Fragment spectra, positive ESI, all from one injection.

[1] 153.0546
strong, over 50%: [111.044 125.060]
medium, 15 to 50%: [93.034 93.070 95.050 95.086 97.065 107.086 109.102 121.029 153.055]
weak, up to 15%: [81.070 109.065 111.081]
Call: Ion formula C8H9O3+; adduct and structure open. Confidence 1.00. It comes off at 0.5 min.
Fragment ions: 81.070 C6H9+ (C2O3 lost) | 93.034 C6H5O+ (C2H4O2 lost) | 95.050 C6H7O+ (C2H2O2 lost) | 97.065 C6H9O+ (C2O2 lost) | 109.065 C7H9O+ (CO2 lost) | 111.044 C6H7O2+ (C2H2O lost) | 121.029 C7H5O2+ (CH4O lost) | 125.060 C7H9O2+ (CO lost) | 153.055 C8H9O3+ precursor

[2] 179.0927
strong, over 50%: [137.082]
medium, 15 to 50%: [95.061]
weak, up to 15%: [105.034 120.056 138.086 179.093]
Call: Ion formula C8H11N4O+; adduct and structure open. Confidence 1.00. It comes off at 0.0 min.
Fragment ions: 95.061 C5H7N2+ (C3H4N2O lost) | 120.056 C6H6N3+ (C2H5NO lost) | 137.082 C6H9N4+ (C2H2O lost) | 179.093 C8H11N4O+ precursor

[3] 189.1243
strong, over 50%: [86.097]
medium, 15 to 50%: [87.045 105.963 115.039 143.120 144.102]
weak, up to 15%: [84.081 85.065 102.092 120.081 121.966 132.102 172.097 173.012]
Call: Ion C8H17N2O3+, likely [M+H]+ of C8H16N2O3; structure open. Likely class: Carboxylic acids and derivatives. Confidence 0.84. It comes off at 0.6 min.
Fragment ions: 84.081 C5H10N+ | 85.065 C5H9O+ | 86.097 C5H12N+ | 87.045 C4H7O2+ | 102.092 C5H12NO+ (C3H5NO2 lost) | 115.039 C5H7O3+ (C3H10N2 lost) | 132.102 C6H14NO2+ (C2H3NO lost) | 144.102 C7H14NO2+ (CH3NO lost) | 172.097 C8H14NO3+ (NH3 lost)

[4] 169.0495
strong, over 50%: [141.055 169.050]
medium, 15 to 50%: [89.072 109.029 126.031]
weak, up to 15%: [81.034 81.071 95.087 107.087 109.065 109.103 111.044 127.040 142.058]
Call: Ion formula C8H9O4+; adduct and structure open. Confidence 1.00. It comes off at 0.3 min.
Fragment ions: 81.034 C5H5O+ (C3H4O3 lost) | 81.071 C6H9+ (C2O4 lost) | 109.029 C6H5O2+ (C2H4O2 lost) | 111.044 C6H7O2+ (C2H2O2 lost) | 126.031 C6H6O3+• | 127.040 C6H7O3+ (C2H2O lost) | 141.055 C7H9O3+ (CO lost) | 169.050 C8H9O4+ precursor

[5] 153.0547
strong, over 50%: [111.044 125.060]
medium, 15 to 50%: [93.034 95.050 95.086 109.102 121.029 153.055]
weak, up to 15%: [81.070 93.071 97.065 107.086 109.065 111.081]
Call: Ion formula C8H9O3+; adduct and structure open. Confidence 1.00. It comes off at 0.4 min.
Fragment ions: 81.070 C6H9+ (C2O3 lost) | 93.034 C6H5O+ (C2H4O2 lost) | 95.050 C6H7O+ (C2H2O2 lost) | 97.065 C6H9O+ (C2O2 lost) | 109.065 C7H9O+ (CO2 lost) | 111.044 C6H7O2+ (C2H2O lost) | 121.029 C7H5O2+ (CH4O lost) | 125.060 C7H9O2+ (CO lost) | 153.055 C8H9O3+ precursor

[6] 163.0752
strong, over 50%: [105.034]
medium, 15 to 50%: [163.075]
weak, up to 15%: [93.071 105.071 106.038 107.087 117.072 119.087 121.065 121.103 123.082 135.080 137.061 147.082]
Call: Ion formula C10H11O2+; adduct and structure open. Confidence 0.99. It comes off at 0.3 min.
Fragment ions: 105.034 C7H5O+ (C3H6O lost) | 121.065 C8H9O+ (C2H2O lost) | 163.075 C10H11O2+ precursor
Structure candidates for C10H10O2 [M+H]+, most likely first: Benzoylacetone, CC(=O)CC(=O)c1ccccc1: 0.27 | Allyl benzoate, C=CCOC(=O)c1ccccc1: 0.07 | not listed: 0.66

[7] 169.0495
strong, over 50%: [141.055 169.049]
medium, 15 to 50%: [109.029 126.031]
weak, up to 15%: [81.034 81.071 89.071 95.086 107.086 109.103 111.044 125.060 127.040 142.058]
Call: Ion formula C8H9O4+; adduct and structure open. Confidence 1.00. It comes off at 0.1 min.
Fragment ions: 81.034 C5H5O+ (C3H4O3 lost) | 81.071 C6H9+ (C2O4 lost) | 109.029 C6H5O2+ (C2H4O2 lost) | 111.044 C6H7O2+ (C2H2O2 lost) | 125.060 C7H9O2+ (CO2 lost) | 126.031 C6H6O3+• | 127.040 C6H7O3+ (C2H2O lost) | 141.055 C7H9O3+ (CO lost) | 169.049 C8H9O4+ precursor

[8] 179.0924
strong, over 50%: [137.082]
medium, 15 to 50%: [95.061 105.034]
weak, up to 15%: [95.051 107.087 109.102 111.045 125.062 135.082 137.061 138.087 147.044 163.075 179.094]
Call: Ion formula C8H11N4O+; adduct and structure open. This ion alone may not settle the call. Confidence 0.94. It comes off at 0.5 min.
Fragment ions: 95.061 C5H7N2+ (C3H4N2O lost) | 137.082 C6H9N4+ (C2H2O lost) | 179.094 C8H11N4O+ precursor

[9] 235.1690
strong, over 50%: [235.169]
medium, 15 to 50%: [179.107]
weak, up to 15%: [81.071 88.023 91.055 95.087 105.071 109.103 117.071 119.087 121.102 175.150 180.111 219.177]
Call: Ion formula C15H23O2+; adduct and structure open. Confidence 0.98. It comes off at 0.4 min.
Fragment ions: 95.087 C7H11+ | 105.071 C8H9+ | 119.087 C9H11+ | 121.102 C9H13+ | 179.107 C11H15O2+ (C4H8 lost) | 235.169 C15H23O2+ precursor
Structure candidates for C15H22O2 [M+H]+, most likely first: Polygodial, CC1(C)CCCC2(C)C(C=O)C(C=O)=CCC12: 0.28 | (4,8-dimethyl-9-tricyclo[5.2.2.01,6]undec-3-enyl) acetate, CC(=O)OC1C(C)C2CCC13CC=C(C)CC23: 0.05 | 4-methoxy-2,3,5-trimethyl-6-(3-methylbut-3-enyl)phenol, C=C(C)CCc1c(C)c(OC)c(C)c(C)c1O: 0.05 | not listed: 0.62

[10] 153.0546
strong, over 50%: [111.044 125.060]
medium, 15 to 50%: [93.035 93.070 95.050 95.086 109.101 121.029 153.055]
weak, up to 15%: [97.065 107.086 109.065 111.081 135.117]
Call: Ion formula C8H9O3+; adduct and structure open. Confidence 1.00. It comes off at 0.2 min.
Fragment ions: 95.050 C6H7O+ (C2H2O2 lost) | 97.065 C6H9O+ (C2O2 lost) | 109.065 C7H9O+ (CO2 lost) | 111.044 C6H7O2+ (C2H2O lost) | 121.029 C7H5O2+ (CH4O lost) | 125.060 C7H9O2+ (CO lost) | 153.055 C8H9O3+ precursor

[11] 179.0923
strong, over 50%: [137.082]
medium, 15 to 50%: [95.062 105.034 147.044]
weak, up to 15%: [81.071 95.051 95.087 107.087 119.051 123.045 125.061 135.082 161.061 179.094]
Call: Ion formula C8H11N4O+; adduct and structure open. This ion alone may not settle the call. Confidence 0.93. It comes off at 0.4 min.
Fragment ions: 137.082 C6H9N4+ (C2H2O lost) | 179.094 C8H11N4O+ precursor

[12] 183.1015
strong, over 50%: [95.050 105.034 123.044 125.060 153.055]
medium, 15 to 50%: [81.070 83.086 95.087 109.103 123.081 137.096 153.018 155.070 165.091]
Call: Ion C10H15O3+, likely [M+H]+ of C10H14O3; structure open. Confidence 0.84. It comes off at 0.4 min.
Fragment ions: 81.070 C6H9+ | 83.086 C6H11+ | 95.050 C6H7O+ (C4H8O2 lost) | 105.034 C7H5O+ (C3H10O2 lost) | 123.044 C7H7O2+ (C3H8O lost) | 125.060 C7H9O2+ (C3H6O lost) | 137.096 C9H13O+ (CH2O2 lost) | 153.055 C8H9O3+ (C2H6 lost) | 155.070 C8H11O3+ (C2H4 lost) | 165.091 C10H13O2+ (H2O lost)

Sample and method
Species: Homo sapiens
Acquired on: Q Exactive
Preparation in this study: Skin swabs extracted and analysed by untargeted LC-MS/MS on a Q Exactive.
Material: skin swab
Data set: MS Person Group 2
Keywords: Human skin, metabolomics, meta-metabolimcs
MassIVE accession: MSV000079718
